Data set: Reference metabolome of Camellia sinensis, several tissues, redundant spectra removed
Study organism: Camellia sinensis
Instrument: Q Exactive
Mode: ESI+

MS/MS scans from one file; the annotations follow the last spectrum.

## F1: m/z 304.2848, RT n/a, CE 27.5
57.071:7 "C4H9+"; 70.066:15; 71.086:2 "C5H11+"; 85.065:4 "C5H9O+"; 88.076:21; 102.092:12; 113.060:3 "C6H9O2+ (loss of C11H29NO)"; 242.248:42 "C15H32NO+ (loss of C2H6O2)"; 286.273:3; 304.285:100 "C17H38NO3+ precursor"
## F2: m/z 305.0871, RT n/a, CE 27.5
56.966:7; 69.034:7 "C4H5O+"; 85.029:17 "C4H5O2+"; 97.029:32 "C5H5O2+"; 98.976:9; 101.009:6; 125.024:100 "C6H5O3+ (loss of C6H12O6)"; 143.034:89 "C6H7O4+ (loss of C6H10O5)"; 215.077:7; 245.051:7
## F3: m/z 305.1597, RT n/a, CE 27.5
69.034:17 "C4H5O+"; 71.050:31 "C4H7O+"; 74.061:21; 85.029:29 "C4H5O2+"; 85.065:17 "C5H9O+"; 97.102:14 "C7H13+"; 107.086:53 "C8H11+ (loss of C6H14O7)"; 125.096:99 "C8H13O+ (loss of C6H12O6)"; 143.107:100 "C8H15O2+ (loss of C6H10O5)"; 167.107:14 "C10H15O2+ (loss of C4H10O5)"
## F4: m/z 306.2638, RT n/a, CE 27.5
57.071:3 "C4H9+"; 58.066:6 "C3H8N+"; 74.061:4 "C3H8NO+"; 86.061:4 "C4H8NO+"; 88.076:28 "C4H10NO+"; 104.071:4 "C4H10NO2+"; 132.102:7 "C6H14NO2+ (loss of C10H22O2)"; 214.217:32 "C13H28NO+ (loss of C3H8O3)"; 258.243:11 "C15H32NO2+ (loss of CH4O2)"; 306.264:100 "C16H36NO4+ precursor"
## F5: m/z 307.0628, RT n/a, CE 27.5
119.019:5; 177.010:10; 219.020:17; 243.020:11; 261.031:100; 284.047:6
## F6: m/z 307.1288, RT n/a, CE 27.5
178.086:12 "C10H12NO2+ (loss of C5H7NO3)"; 202.086:4 "C12H12NO2+ (loss of C3H7NO3)"; 205.097:4 "C11H13N2O2+ (loss of C4H6O3)"; 219.113:4 "C12H15N2O2+ (loss of C3H4O3)"; 229.097:5 "C13H13N2O2+ (loss of C2H6O3)"; 244.097:4 "C14H14NO3+ (loss of CH5NO2)"; 247.108:11 "C13H15N2O3+ (loss of C2H4O2)"; 265.119:12 "C13H17N2O4+ (loss of C2H2O)"; 289.118:14 "C15H17N2O4+ (loss of H2O)"; 307.129:100 "C15H19N2O5+ precursor"
## F7: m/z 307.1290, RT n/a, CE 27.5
108.045:91 "C6H6NO+ (loss of C9H13NO4)"; 122.060:56 "C7H8NO+ (loss of C8H11NO4)"; 123.044:11 "C7H7O2+ (loss of C8H12N2O3)"; 138.055:22 "C7H8NO2+ (loss of C8H11NO3)"; 140.071:100 "C7H10NO2+ (loss of C8H9NO3)"; 147.044:14 "C9H7O2+ (loss of C6H12N2O3)"; 150.055:13 "C8H8NO2+ (loss of C7H11NO3)"; 155.034:21 "C7H7O4+ (loss of C8H12N2O)"; 168.066:79 "C8H10NO3+ (loss of C7H9NO2)"; 307.129:50 "C15H19N2O5+ precursor"
## F8: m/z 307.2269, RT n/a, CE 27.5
67.055:68 "C5H7+"; 79.055:63 "C6H7+"; 81.071:90 "C6H9+"; 91.055:53 "C7H7+"; 93.071:57 "C7H9+"; 95.086:48 "C7H11+"; 97.065:63 "C6H9O+"; 105.070:79 "C8H9+"; 133.101:44 "C10H13+ (loss of C9H18O3)"; 275.201:100 "C18H27O2+ (loss of CH4O)"
## F9: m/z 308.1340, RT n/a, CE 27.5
55.055:6 "C4H7+"; 69.034:7 "C4H5O+"; 83.050:28 "C5H7O+"; 85.029:15 "C4H5O2+"; 97.029:6 "C5H5O2+"; 109.029:6 "C6H5O2+ (loss of C6H17NO6)"; 111.044:100 "C6H7O2+ (loss of C6H15NO6)"; 128.017:9; 146.060:9; 262.075:5
## F10: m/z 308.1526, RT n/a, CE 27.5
70.041:100; 125.016:7 "C7H6Cl+ chlorobenzyl"; 308.153:38 "C16H23ClN3O+ precursor"
## F11: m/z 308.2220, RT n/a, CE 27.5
122.037:6; 137.060:100 "C8H9O2+ (loss of C10H21NO)"
## F12: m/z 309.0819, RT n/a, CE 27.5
57.034:20 "C3H5O+"; 73.029:18 "C3H5O2+"; 81.071:19 "C6H9+"; 85.029:46 "C4H5O2+"; 95.013:26 "C5H3O2+"; 95.086:17 "C7H11+"; 97.029:25 "C5H5O2+"; 133.050:23 "C5H9O4+ (loss of C6H8O6)"; 141.018:100 "C6H5O4+ (loss of C5H12O6)"; 147.044:33 "C9H7O2+ (loss of C2H10O8)"

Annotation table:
F1 (304.2848): Composition C17H38NO3+; not identified further.
F2 (305.0871): C12H17O9+; most likely C12H16O9 as [M+H]+. No structure assigned. Confidence 0.96.
F3 (305.1597): Composition C14H25O7+; not identified further. Confidence 1.00.
F4 (306.2638): Best ion formula, uncertain: C16H36NO4+. Confidence 0.89.
F5 (307.0628): Not annotated.
F6 (307.1288): Composition C15H19N2O5+; not identified further. Confidence 0.98.
F7 (307.1290): Composition C15H19N2O5+; not identified further.
F8 (307.2269): Composition C19H31O3+; not identified further.
Structure candidates for C19H30O3 [M+H]+, most likely first: CCC=CCC1C(=O)C=CC1CCCCCCCC(=O)OC 10%; other 90%
F9 (308.1340): C12H22NO8+; most likely C12H18O8 as [M+NH4]+. No structure assigned. Likely class: Organooxygen compounds. Confidence 0.96.
Structure candidates for C12H18O8 [M+NH4]+, most likely first: OCc1ccc(COC2OC(CO)C(O)C(O)C2O)o1 8%; OCc1occc1COC1OC(CO)C(O)C(O)C1O 4%; other 88%
F10 (308.1526): [M+H]+ of Tebuconazole (C16H22ClN3O); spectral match. CC(C)(C)C(O)(CCc1ccc(Cl)cc1)Cn1cncn1. Compound class: Benzene and substituted derivatives.
F11 (308.2220): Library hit: Dihydrocapsaicin; C18H29NO3; [M+H]+; COc1cc(CNC(=O)CCCCCCC(C)C)ccc1O. The isomer n-vanillyldecanamide (CCCCCCCCCC(=O)NCc1ccc(O)c(OC)c1) fits about as well.
F12 (309.0819): Best ion formula, uncertain: C11H17O10+.
